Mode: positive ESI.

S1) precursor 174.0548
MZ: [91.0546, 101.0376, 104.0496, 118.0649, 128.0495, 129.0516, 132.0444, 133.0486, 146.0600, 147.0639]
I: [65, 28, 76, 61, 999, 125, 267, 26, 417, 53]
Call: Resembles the [M+H]+ spectrum of (2-oxo-2,3-dihydro-1H-indol-3-yl)acetic acid (O=C(O)CC1C(=O)Nc2ccccc21, m/z 192.0655); the precursor differs by -H2O. That gives C10H8NO2+. Probably water lost: an anhydro form, or an in-source dehydration ion of the same compound; the site is not known. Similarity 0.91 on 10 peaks. Retention time: 2.9 min.
Peak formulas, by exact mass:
- 91.0546 C7H7+ (loss of C3HNO2)
- 101.0376 C8H5+ (loss of C2H3NO2)
- 104.0496 C7H6N+ (loss of C3H2O2)
- 118.0649 C8H8N+ (loss of C2O2)
- 128.0495 C9H6N+ (loss of CH2O2)
- 132.0444 C8H6NO+ (loss of C2H2O)
- 146.0600 C9H8NO+ (loss of CO)

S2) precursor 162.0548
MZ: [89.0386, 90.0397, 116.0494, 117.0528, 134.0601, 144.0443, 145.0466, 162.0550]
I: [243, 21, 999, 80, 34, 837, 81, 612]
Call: Ion formula C9H8NO2+; adduct and structure open. (p = 1.00). Retention time: 2.9 min.
Peak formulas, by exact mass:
- 89.0386 C7H5+ (loss of C2H3NO2)
- 116.0494 C8H6N+ (loss of CH2O2)
- 144.0443 C9H6NO+ (loss of H2O)
- 162.0550 precursor

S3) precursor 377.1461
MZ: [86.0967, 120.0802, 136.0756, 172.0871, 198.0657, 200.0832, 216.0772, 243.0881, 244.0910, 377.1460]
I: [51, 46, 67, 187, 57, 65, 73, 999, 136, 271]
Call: C17H20N4O6, seen as [M+H]+; assigned to Riboflavin, Cc1cc2nc3c(=O)[nH]c(=O)nc-3n(CC(O)C(O)C(O)CO)c2cc1C. (p = 0.91). Retention time: 3.1 min.
Peak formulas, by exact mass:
- 86.0967 C5H12N+
- 120.0802 C8H10N+
- 136.0756 C8H10NO+
- 172.0871 C10H10N3+
- 198.0657 C11H8N3O+ (loss of C6H13NO5)
- 216.0772 C11H10N3O2+ (loss of C6H11NO4)
- 243.0881 C12H11N4O2+ from *n1c2nc(=O)[nH]c(=O)c-2nc2cc(C)c(C)cc21
- 377.1460 precursor
Chance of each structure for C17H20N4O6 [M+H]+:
- Riboflavin, Cc1cc2nc3c(=O)[nH]c(=O)nc-3n(CC(O)C(O)C(O)CO)c2cc1C (0.91)
- none of these (0.09)

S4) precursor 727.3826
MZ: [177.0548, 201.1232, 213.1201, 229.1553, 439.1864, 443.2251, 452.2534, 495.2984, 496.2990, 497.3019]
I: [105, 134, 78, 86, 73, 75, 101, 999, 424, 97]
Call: Unassigned. Retention time: 3.1 min.

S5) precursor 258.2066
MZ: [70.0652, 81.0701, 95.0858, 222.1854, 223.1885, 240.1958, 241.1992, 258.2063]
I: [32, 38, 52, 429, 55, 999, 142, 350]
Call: Likely formula C14H27NO3 ([M+H]+, ion C14H28NO3+). (p = 0.94). Retention time: 3.2 min.
Peak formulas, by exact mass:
- 95.0858 C7H11+ (loss of C7H17NO3)
- 222.1854 C14H24NO+ (loss of 2 H2O)
- 240.1958 C14H26NO2+ (loss of H2O)
- 258.2063 precursor
Chance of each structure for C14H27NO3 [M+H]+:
- CC1NC(CCCCCCCC(=O)O)CCC1O (0.21)
- none of these (0.79)

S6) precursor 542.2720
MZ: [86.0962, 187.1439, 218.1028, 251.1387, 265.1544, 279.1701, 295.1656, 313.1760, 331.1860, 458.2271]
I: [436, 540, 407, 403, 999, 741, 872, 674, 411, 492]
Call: Likely formula C25H39N3O10 ([M+H]+, ion C25H40N3O10+). (p = 0.94). Retention time: 3.3 min.
Peak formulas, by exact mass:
- 86.0962 C5H12N+
- 187.1439 C9H19N2O2+
- 218.1028 C9H16NO5+
- 251.1387 C13H19N2O3+
- 265.1544 C14H21N2O3+
- 279.1701 C15H23N2O3+
- 295.1656 C15H23N2O4+
- 313.1760 C15H25N2O5+
- 331.1860 C15H27N2O6+
- 458.2271 C24H32N3O6+ (loss of CH8O4)
Chance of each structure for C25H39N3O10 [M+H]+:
- CC(C)CC(NC(=O)C(NCC(=O)C(O)C(O)C(O)CO)C(C)O)C(=O)NC(Cc1ccccc1)C(=O)O (in silico) (0.18)
- CCC(C)C(NC(=O)C(NCC(=O)C(O)C(O)C(O)CO)C(C)O)C(=O)NC(Cc1ccccc1)C(=O)O (in silico) (0.03)
- none of these (0.79)

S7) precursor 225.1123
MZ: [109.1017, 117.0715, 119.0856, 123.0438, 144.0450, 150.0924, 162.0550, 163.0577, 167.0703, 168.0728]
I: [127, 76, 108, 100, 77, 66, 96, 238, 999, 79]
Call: Likely formula C12H16O4 ([M+H]+, ion C12H17O4+). (p = 0.95). Retention time: 3.3 min.
Peak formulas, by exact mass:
- 109.1017 C8H13+ (loss of C4H4O4)
- 119.0856 C9H11+ (loss of C3H6O4)
- 123.0438 C7H7O2+ (loss of C5H10O2)
- 167.0703 C9H11O3+ (loss of C3H6O)
Chance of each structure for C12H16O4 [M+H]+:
- syringylacetone, COc1cc(CCC(C)=O)cc(OC)c1O (0.19)
- none of these (0.81)

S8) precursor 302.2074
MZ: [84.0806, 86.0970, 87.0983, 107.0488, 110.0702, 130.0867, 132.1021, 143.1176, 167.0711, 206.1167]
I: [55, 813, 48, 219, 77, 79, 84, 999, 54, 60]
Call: Likely formula C14H27N3O4 ([M+H]+, ion C14H28N3O4+). (p = 0.96). Retention time: 3.3 min.
Peak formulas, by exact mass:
- 84.0806 C5H10N+
- 86.0970 C5H12N+
- 107.0488 C7H7O+ (loss of C7H21N3O3)
- 110.0702 C5H8N3+ (loss of C9H20O4)
- 130.0867 C6H12NO2+ (loss of C8H16N2O2)
- 132.1021 C6H14NO2+ (loss of C8H14N2O2)
- 143.1176 C7H15N2O+ (loss of C7H13NO3)
- 206.1167 C12H16NO2+ (loss of C2H12N2O2)

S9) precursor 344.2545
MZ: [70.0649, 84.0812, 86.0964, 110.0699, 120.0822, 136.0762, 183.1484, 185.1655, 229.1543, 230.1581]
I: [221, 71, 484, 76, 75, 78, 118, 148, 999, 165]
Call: Likely formula C17H33N3O4 ([M+H]+, ion C17H34N3O4+). (p = 0.92). Retention time: 3.3 min.
Peak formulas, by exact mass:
- 70.0649 C4H8N+
- 84.0812 C5H10N+
- 86.0964 C5H12N+
- 136.0762 C8H10NO+
- 183.1484 C10H19N2O+ (loss of C7H15NO3)
- 185.1655 C10H21N2O+ (loss of C7H13NO3)
- 229.1543 C11H21N2O3+ (loss of C6H13NO)

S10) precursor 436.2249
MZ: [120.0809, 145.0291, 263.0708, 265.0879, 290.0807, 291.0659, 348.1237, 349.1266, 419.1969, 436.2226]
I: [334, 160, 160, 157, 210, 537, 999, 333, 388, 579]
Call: Likely formula C25H29N3O4 ([M+H]+, ion C25H30N3O4+). (p = 0.95). Retention time: 3.6 min.
Peak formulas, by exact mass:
- 120.0809 C8H10N+
- 145.0291 C9H5O2+
- 263.0708 C17H11O3+ (loss of C8H19N3O)
- 290.0807 C18H12NO3+ (loss of C7H18N2O)
- 291.0659 C18H11O4+ (loss of C7H19N3)
- 348.1237 C21H18NO4+ (loss of C4H12N2)
- 419.1969 C25H27N2O4+ (loss of NH3)
- 436.2226 precursor
Chance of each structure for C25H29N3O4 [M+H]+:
- Cadabicine, O=C1C=Cc2ccc(O)c(c2)Oc2ccc(cc2)C=CC(=O)NCCCNCCCCN1 (0.28)
- O=C1C=Cc2ccc(cc2)Oc2cc(ccc2O)C=CC(=O)NCCCNCCCCN1 (in silico) (0.08)
- none of these (0.64)

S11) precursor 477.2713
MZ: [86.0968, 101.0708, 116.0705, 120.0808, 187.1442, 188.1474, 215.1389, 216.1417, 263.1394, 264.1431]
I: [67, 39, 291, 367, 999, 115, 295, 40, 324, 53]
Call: Likely formula C24H36N4O6 ([M+H]+, ion C24H37N4O6+). (p = 0.99). Retention time: 3.6 min.
Peak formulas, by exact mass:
- 86.0968 C5H12N+
- 116.0705 C5H10NO2+
- 120.0808 C8H10N+
- 187.1442 C9H19N2O2+
- 215.1389 C10H19N2O3+
- 263.1394 C14H19N2O3+
Chance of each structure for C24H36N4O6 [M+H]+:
- CCC(C)C(NC(=O)C(N)C(C)O)C(=O)NC(Cc1ccccc1)C(=O)N1CCCC1C(=O)O (in silico) (0.13)
- CC(C)CC(NC(=O)C(N)C(C)O)C(=O)NC(Cc1ccccc1)C(=O)N1CCCC1C(=O)O (in silico) (0.08)
- none of these (0.79)

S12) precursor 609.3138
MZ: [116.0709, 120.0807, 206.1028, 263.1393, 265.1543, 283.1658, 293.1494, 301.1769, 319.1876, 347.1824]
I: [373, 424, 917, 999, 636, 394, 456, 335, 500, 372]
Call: Likely formula C29H44N4O10 ([M+H]+, ion C29H45N4O10+). (p = 0.91). Retention time: 3.6 min.
Peak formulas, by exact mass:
- 116.0709 C5H10NO2+
- 120.0807 C8H10N+
- 206.1028 C8H16NO5+
- 263.1393 C14H19N2O3+
- 265.1543 C14H21N2O3+
- 283.1658 C14H23N2O4+
- 293.1494 C15H21N2O4+
- 301.1769 C17H23N3O2+•
- 319.1876 C17H25N3O3+•
- 347.1824 C18H25N3O4+•

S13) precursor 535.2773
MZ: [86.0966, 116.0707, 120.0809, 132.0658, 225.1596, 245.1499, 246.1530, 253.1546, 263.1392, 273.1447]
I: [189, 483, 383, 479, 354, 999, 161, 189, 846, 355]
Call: Likely formula C26H38N4O8 ([M+H]+, ion C26H39N4O8+). (p = 0.92). Retention time: 3.6 min.
Peak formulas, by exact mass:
- 86.0966 C5H12N+
- 116.0707 C5H10NO2+
- 120.0809 C8H10N+
- 132.0658 C5H10NO3+
- 225.1596 C12H21N2O2+
- 245.1499 C11H21N2O4+
- 253.1546 C13H21N2O3+
- 263.1392 C14H19N2O3+
- 273.1447 C12H21N2O5+

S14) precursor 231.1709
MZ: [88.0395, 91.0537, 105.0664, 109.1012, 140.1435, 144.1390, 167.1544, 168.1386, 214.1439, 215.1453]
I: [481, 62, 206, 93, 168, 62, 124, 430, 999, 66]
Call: Ion formula C11H23N2O3+; adduct and structure open. Likely class: Carboxylic acids and derivatives. (p = 1.00). Retention time: 3.7 min.
Peak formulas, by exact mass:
- 88.0395 C3H6NO2+ (loss of C8H17NO)
- 91.0537 C7H7+ (loss of C4H16N2O3)
- 105.0664 C3H9N2O2+ (loss of C8H14O)
- 109.1012 C8H13+ (loss of C3H10N2O3)
- 140.1435 C9H18N+ (loss of C2H5NO3)
- 144.1390 C8H18NO+ (loss of C3H5NO2)
- 167.1544 C10H19N2+ (loss of CH2O2 + H2O)
- 168.1386 C10H18NO+ (loss of CH5NO2)
- 214.1439 C11H20NO3+ (loss of NH3)

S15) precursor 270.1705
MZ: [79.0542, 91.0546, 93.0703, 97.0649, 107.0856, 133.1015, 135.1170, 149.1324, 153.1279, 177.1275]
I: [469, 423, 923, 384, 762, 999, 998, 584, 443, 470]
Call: Ion formula C14H24NO4+; adduct and structure open. (p = 0.99). Retention time: 3.8 min.
Peak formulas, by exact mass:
- 79.0542 C6H7+ (loss of C8H17NO4)
- 91.0546 C7H7+ (loss of C7H17NO4)
- 93.0703 C7H9+ (loss of C7H15NO4)
- 97.0649 C6H9O+ (loss of C8H15NO3)
- 107.0856 C8H11+ (loss of C6H13NO4)
- 133.1015 C10H13+ (loss of C4H11NO4)
- 135.1170 C10H15+ (loss of C4H9NO4)
- 149.1324 C11H17+ (loss of C3H7NO4)
- 153.1279 C10H17O+ (loss of C4H7NO3)
- 177.1275 C12H17O+ (loss of C2H7NO3)

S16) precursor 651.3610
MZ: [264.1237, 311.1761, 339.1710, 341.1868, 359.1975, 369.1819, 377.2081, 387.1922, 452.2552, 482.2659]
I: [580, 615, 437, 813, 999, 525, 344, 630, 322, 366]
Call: Likely formula C32H50N4O10 ([M+H]+, ion C32H51N4O10+). (p = 0.94). Retention time: 3.9 min.
Peak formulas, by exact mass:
- 264.1237 C14H18NO4+
- 311.1761 C19H23N2O2+
- 339.1710 C20H23N2O3+
- 341.1868 C20H25N2O3+
- 359.1975 C20H27N2O4+
- 369.1819 C21H25N2O4+
- 377.2081 C20H29N2O5+
- 387.1922 C21H27N2O5+
- 452.2552 C28H36O5+•
- 482.2659 C29H38O6+•
Chance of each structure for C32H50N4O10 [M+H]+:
- CC(C)CC(NC(=O)C(Cc1ccccc1)NCC(=O)C(O)C(O)C(O)CO)C(=O)NC(CC(C)C)C(=O)N1CCCC1C(=O)O (in silico) (0.18)
- none of these (0.82)

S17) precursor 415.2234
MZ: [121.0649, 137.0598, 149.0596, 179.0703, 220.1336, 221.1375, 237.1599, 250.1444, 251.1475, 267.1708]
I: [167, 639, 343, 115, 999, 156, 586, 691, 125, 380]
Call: Likely formula C23H30N2O5 ([M+H]+, ion C23H31N2O5+). (p = 0.98). Retention time: 3.9 min.
Peak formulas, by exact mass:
- 121.0649 C8H9O+
- 137.0598 C8H9O2+
- 149.0596 C9H9O2+
- 179.0703 C10H11O3+
- 220.1336 C13H18NO2+ (loss of C10H13NO3)
- 237.1599 C13H21N2O2+ (loss of C10H10O3)
- 250.1444 C14H20NO3+ (loss of C9H11NO2)
- 267.1708 C14H23N2O3+ (loss of C9H8O2)
Chance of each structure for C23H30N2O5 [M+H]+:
- COc1cc(CCC(=O)NCCCCNC(=O)CCc2ccc(O)cc2)ccc1O (in silico) (0.20)
- none of these (0.80)

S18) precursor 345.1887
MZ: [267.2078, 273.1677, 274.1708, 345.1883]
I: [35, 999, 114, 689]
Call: Likely formula C15H30O7 ([M+Na]+, ion C15H30NaO7+). (p = 0.98). Retention time: 4.0 min.
Peak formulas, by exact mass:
- 273.1677 C12H26NaO5+ (loss of C3H4O2)
- 345.1883 precursor
Chance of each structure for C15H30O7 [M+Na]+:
- CC(O)COC(C)COC(C)COC(C)COCCC(=O)O (0.22)
- CC(O)COC(C)COC(C)COC(C)COC(C)C(=O)O (in silico) (0.12)
- CCCCOCCOCCOCCOCCOCCC(=O)O (0.07)
- none of these (0.59)

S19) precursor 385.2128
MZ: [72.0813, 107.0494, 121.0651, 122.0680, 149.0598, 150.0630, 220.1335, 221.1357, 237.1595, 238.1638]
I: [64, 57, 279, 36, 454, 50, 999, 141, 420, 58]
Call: Ion formula C22H29N2O4+; adduct and structure open. (p = 0.99). Retention time: 4.0 min.
Peak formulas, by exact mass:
- 72.0813 C4H10N+
- 107.0494 C7H7O+
- 121.0651 C8H9O+
- 149.0598 C9H9O2+
- 220.1335 C13H18NO2+ (loss of C9H11NO2)
- 237.1595 C13H21N2O2+ (loss of C9H8O2)

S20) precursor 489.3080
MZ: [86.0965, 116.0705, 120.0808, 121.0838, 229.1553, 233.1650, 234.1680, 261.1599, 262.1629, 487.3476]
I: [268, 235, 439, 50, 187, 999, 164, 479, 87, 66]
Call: Likely formula C26H40N4O5 ([M+H]+, ion C26H41N4O5+). (p = 1.00). Retention time: 4.0 min.
Peak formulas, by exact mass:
- 86.0965 C5H12N+
- 116.0705 C5H10NO2+
- 120.0808 C8H10N+
- 229.1553 C11H21N2O3+
- 233.1650 C14H21N2O+
- 261.1599 C15H21N2O2+

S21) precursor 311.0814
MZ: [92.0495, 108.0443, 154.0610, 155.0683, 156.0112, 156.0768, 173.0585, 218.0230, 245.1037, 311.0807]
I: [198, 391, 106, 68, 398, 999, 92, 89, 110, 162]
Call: Ion formula C12H15N4O4S+; adduct and structure open. (p = 1.00). Retention time: 4.0 min.
Peak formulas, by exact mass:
- 92.0495 C6H6N+
- 108.0443 C6H6NO+
- 154.0610 C6H8N3O2+ (loss of C6H7NO2S)
- 156.0112 C6H6NO2S+ (loss of C6H9N3O2)
- 156.0768 C6H10N3O2+ (loss of C6H5NO2S)
- 218.0230 C6H8N3O4S+ (loss of C6H7N)
- 245.1037 C12H13N4O2+ (loss of H2O2S)
- 311.0807 precursor

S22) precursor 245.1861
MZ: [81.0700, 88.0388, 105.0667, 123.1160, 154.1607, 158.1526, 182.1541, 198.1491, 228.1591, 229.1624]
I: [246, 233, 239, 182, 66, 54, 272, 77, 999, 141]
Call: Likely formula C12H24N2O3 ([M+H]+, ion C12H25N2O3+). (p = 0.94). Retention time: 4.0 min.
Peak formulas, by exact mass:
- 81.0700 C6H9+ (loss of C6H16N2O3)
- 88.0388 C3H6NO2+ (loss of C9H19NO)
- 123.1160 C9H15+ (loss of C3H10N2O3)
- 182.1541 C11H20NO+ (loss of CH5NO2)
- 198.1491 C11H20NO2+ (loss of CH5NO)
- 228.1591 C12H22NO3+ (loss of NH3)

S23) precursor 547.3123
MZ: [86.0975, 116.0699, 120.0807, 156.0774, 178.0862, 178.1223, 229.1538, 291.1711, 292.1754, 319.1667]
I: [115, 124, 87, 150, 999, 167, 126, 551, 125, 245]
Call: Likely formula C28H42N4O7 ([M+H]+, ion C28H43N4O7+). (p = 0.90). Retention time: 4.1 min.
Peak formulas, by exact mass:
- 116.0699 C5H10NO2+
- 120.0807 C8H10N+
- 178.0862 C10H12NO2+
- 178.1223 C11H16NO+
- 229.1538 C11H21N2O3+
- 291.1711 C16H23N2O3+

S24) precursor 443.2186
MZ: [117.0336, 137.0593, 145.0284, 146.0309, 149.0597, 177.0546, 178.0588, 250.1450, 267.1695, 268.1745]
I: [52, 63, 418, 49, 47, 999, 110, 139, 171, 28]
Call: Ion formula C24H31N2O6+; adduct and structure open. (p = 0.95). Retention time: 4.1 min.
Peak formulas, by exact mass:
- 117.0336 C8H5O+
- 137.0593 C8H9O2+
- 145.0284 C9H5O2+
- 149.0597 C9H9O2+
- 177.0546 C10H9O3+
- 250.1450 C17H18N2+•
- 267.1695 C14H23N2O3+ (loss of C10H8O3)

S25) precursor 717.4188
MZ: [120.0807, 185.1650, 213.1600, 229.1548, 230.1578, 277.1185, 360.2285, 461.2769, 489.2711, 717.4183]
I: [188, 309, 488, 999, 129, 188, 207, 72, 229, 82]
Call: Likely formula C36H56N6O9 ([M+H]+, ion C36H57N6O9+). (p = 0.99). Retention time: 4.2 min.
Peak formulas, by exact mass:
- 120.0807 C8H10N+
- 185.1650 C10H21N2O+
- 213.1600 C11H21N2O2+
- 229.1548 C11H21N2O3+
- 360.2285 C20H30N3O3+
- 489.2711 C25H37N4O6+
- 717.4183 precursor

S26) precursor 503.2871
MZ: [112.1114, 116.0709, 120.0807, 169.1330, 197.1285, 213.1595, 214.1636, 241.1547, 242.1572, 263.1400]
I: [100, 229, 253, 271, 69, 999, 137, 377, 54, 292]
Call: Ion formula C26H39N4O6+; adduct and structure open. (p = 0.96). Retention time: 4.2 min.
Peak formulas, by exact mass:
- 112.1114 C7H14N+
- 116.0709 C5H10NO2+
- 120.0807 C8H10N+
- 169.1330 C9H17N2O+
- 197.1285 C10H17N2O2+
- 213.1595 C11H21N2O2+
- 241.1547 C12H21N2O3+
- 263.1400 C17H17N3+•

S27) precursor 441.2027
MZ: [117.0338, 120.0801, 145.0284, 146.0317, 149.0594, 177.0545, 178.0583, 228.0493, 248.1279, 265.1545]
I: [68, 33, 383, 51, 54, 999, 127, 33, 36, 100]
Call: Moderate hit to Diferuloyl putrescine, COc1cc(C=CC(=O)NCCCCNC(=O)C=Cc2ccc(O)c(OC)c2)ccc1O; C24H28N2O6 as [M+H]+. The formula is firmer than the structure. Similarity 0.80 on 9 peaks. Retention time: 4.2 min.
Peak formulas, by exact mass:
- 117.0338 C8H5O+
- 145.0284 C9H5O2+
- 149.0594 C9H9O2+
- 177.0545 C10H9O3+
- 248.1279 C14H18NO3+ (loss of C10H11NO3)
- 265.1545 C14H21N2O3+ (loss of C10H8O3)

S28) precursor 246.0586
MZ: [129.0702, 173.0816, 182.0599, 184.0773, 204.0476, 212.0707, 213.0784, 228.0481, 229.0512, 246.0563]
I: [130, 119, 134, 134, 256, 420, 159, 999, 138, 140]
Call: Likely formula C13H11NO2S ([M+H]+, ion C13H12NO2S+). (p = 0.98). Retention time: 4.3 min.
Peak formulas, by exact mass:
- 129.0702 C10H9+ (loss of C3H3NO2S)
- 182.0599 C12H8NO+ (loss of CH4OS)
- 204.0476 C11H10NOS+ (loss of C2H2O)
- 212.0707 C13H10NO2+ (loss of H2S)
- 213.0784 C13H11NO2+•
- 228.0481 C13H10NOS+ (loss of H2O)
- 246.0563 precursor

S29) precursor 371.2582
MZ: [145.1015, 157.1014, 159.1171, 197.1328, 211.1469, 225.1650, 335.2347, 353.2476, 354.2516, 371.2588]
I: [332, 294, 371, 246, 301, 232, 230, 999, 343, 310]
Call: Ion formula C24H35O3+; adduct and structure open. (p = 1.00). Retention time: 4.4 min.
Peak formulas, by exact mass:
- 145.1015 C11H13+
- 157.1014 C12H13+
- 159.1171 C12H15+
- 197.1328 C15H17+ (loss of C9H18O3)
- 211.1469 C16H19+ (loss of C8H16O3)
- 353.2476 C24H33O2+ (loss of H2O)
- 371.2588 precursor

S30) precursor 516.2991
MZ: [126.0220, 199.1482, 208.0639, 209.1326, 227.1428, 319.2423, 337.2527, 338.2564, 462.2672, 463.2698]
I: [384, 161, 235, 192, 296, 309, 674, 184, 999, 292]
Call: Neutral formula C26H45NO7S ([M+H]+); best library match Taurocholic acid, SMILES OC1CC2C(C(O)CC3CC(O)CCC32C)C2CCC(C(C)CCC(O)=NCCS(=O)(=O)O)C12C. Retention time: 4.6 min.
Peak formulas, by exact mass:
- 126.0220 C2H8NO3S+
- 199.1482 C15H19+
- 208.0639 C7H14NO4S+ from *C(C)CCC(O)=NCCS(=O)(=O)O
- 209.1326 C16H17+
- 227.1428 C16H19O+
- 319.2423 C24H31+ (loss of C2H15NO7S)
- 337.2527 C24H33O+ (loss of C2H13NO6S)
- 462.2672 C26H40NO4S+ (loss of 3 H2O)

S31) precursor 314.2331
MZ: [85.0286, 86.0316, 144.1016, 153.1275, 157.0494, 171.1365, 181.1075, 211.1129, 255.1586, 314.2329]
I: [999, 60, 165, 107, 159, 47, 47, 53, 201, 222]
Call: CAR 10:1, C17H31NO4, [M+H]+; acylcarnitine by its class-specific fragments. Double-bond position and branching are not determined. Retention time: 4.6 min.
Peak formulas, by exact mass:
- 85.0286 C4H5O2+
- 144.1016 C7H14NO2+ (loss of C10H18O2)
- 153.1275 C10H17O+ (loss of C7H15NO3)
- 157.0494 C7H9O4+ (loss of C10H23N)
- 255.1586 C14H23O4+ (loss of C3H9N)
- 314.2329 precursor

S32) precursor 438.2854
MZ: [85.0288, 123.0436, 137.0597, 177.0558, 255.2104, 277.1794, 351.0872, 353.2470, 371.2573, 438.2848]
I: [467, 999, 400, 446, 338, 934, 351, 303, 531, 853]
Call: Lipid: CAR 17:4;O2 (C24H39NO6, [M+H]+). Retention time: 4.7 min.
Peak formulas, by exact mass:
- 85.0288 C4H5O2+
- 123.0436 C7H7O2+
- 137.0597 C8H9O2+
- 255.2104 C19H27+ (loss of C5H13NO6)
- 277.1794 C17H25O3+ (loss of C7H15NO3)
- 438.2848 precursor

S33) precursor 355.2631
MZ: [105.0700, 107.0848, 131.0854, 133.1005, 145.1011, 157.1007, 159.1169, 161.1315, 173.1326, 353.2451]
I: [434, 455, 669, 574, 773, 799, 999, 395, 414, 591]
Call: Ion formula C24H35O2+; adduct and structure open. (p = 0.98). Retention time: 4.8 min.
Peak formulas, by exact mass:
- 105.0700 C8H9+
- 107.0848 C8H11+
- 131.0854 C10H11+
- 133.1005 C10H13+
- 145.1011 C11H13+
- 157.1007 C12H13+ (loss of C12H22O2)
- 159.1169 C12H15+ (loss of C12H20O2)
- 161.1315 C12H17+ (loss of C12H18O2)
- 173.1326 C13H17+ (loss of C11H18O2)

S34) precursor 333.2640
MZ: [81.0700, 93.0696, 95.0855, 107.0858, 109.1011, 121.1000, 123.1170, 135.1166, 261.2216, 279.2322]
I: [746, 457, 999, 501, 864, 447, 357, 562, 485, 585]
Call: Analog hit: 8-hydroxy-8-(3-octyloxiran-2-yl)octanoic acid | CCCCCCCCC1OC1C(O)CCCCCCC(=O)O | [M+H]+ | delta +18.0106 | +H2O. That gives C18H37O5+. Suggests water added: a hydrated form, or a less dehydrated ion of the same compound. The scaffold is a hypothesis. Retention time: 4.8 min.
Peak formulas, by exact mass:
- 81.0700 C6H9+
- 93.0696 C7H9+
- 95.0855 C7H11+
- 107.0858 C8H11+
- 109.1011 C8H13+
- 121.1000 C9H13+
- 123.1170 C9H15+
- 135.1166 C10H15+ (loss of C8H22O5)
- 261.2216 C18H29O+ (loss of H8O4)
- 279.2322 C18H31O2+ (loss of 3 H2O)

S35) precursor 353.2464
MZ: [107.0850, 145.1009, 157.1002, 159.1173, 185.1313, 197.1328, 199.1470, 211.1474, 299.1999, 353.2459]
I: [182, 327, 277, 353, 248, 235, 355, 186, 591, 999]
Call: Best ion formula, uncertain: C24H33O2+. May be an in-source fragment. (p = 0.81). Retention time: 4.8 min.
Peak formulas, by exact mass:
- 107.0850 C8H11+
- 145.1009 C11H13+
- 157.1002 C12H13+ (loss of C12H20O2)
- 159.1173 C12H15+ (loss of C12H18O2)
- 185.1313 C14H17+ (loss of C10H16O2)
- 197.1328 C15H17+ (loss of C9H16O2)
- 199.1470 C15H19+ (loss of C9H14O2)
- 211.1474 C16H19+ (loss of C8H14O2)
- 299.1999 C20H27O2+ (loss of C4H6)
- 353.2459 precursor

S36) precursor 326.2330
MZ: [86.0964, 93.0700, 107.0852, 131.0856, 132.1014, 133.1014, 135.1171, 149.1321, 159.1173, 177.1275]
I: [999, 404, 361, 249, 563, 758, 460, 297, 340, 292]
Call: Ion formula C18H32NO4+; adduct and structure open. (p = 1.00). Retention time: 4.9 min.
Peak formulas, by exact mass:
- 86.0964 C5H12N+
- 93.0700 C7H9+
- 107.0852 C8H11+
- 131.0856 C10H11+ (loss of C8H21NO4)
- 132.1014 C6H14NO2+ (loss of C12H18O2)
- 133.1014 C10H13+ (loss of C8H19NO4)
- 135.1171 C10H15+ (loss of C8H17NO4)
- 149.1321 C11H17+ (loss of C7H15NO4)
- 159.1173 C12H15+ (loss of C6H17NO4)
- 177.1275 C12H17O+ (loss of C6H15NO3)
Chance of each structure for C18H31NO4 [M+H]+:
- N-<9,10-dihydrojasmonoyl>-(S)-isoleucine, CCCCCC1C(=O)CCC1CC(=O)NC(C(=O)O)C(C)CC (0.21)
- none of these (0.79)

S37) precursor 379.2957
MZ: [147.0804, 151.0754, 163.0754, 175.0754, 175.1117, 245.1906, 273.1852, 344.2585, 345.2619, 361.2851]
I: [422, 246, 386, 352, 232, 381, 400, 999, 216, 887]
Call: Likely formula C22H38N2O3 ([M+H]+, ion C22H39N2O3+). (p = 0.88). Retention time: 5.0 min.
Peak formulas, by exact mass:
- 147.0804 C10H11O+
- 151.0754 C9H11O2+
- 163.0754 C10H11O2+
- 175.0754 C11H11O2+
- 175.1117 C12H15O+
- 245.1906 C17H25O+ (loss of C5H14N2O2)
- 344.2585 C22H34NO2+ (loss of H2O + NH3)
- 361.2851 C22H37N2O2+ (loss of H2O)

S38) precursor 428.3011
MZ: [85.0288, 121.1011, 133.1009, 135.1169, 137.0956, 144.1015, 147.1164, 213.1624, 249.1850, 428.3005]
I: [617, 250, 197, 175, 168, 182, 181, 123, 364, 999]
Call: [M+H]+ of CAR 16:2;O2, C23H41NO6 (rule-based lipid annotation). Retention time: 5.1 min.
Peak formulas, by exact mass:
- 85.0288 C4H5O2+
- 121.1011 C9H13+
- 133.1009 C10H13+
- 135.1169 C10H15+
- 137.0956 C9H13O+
- 144.1015 C7H14NO2+
- 147.1164 C11H15+
- 213.1624 C16H21+
- 249.1850 C16H25O2+ (loss of C7H17NO4)
- 428.3005 precursor

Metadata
Organism or sample type: Mus musculus
Acquired on: maXis
Study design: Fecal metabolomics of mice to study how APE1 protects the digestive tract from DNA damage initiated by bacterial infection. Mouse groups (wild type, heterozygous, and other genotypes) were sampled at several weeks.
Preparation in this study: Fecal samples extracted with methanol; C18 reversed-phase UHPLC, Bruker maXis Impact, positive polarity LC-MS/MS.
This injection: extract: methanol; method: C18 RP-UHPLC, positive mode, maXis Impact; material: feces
Dataset: SEED Mouse Fecal
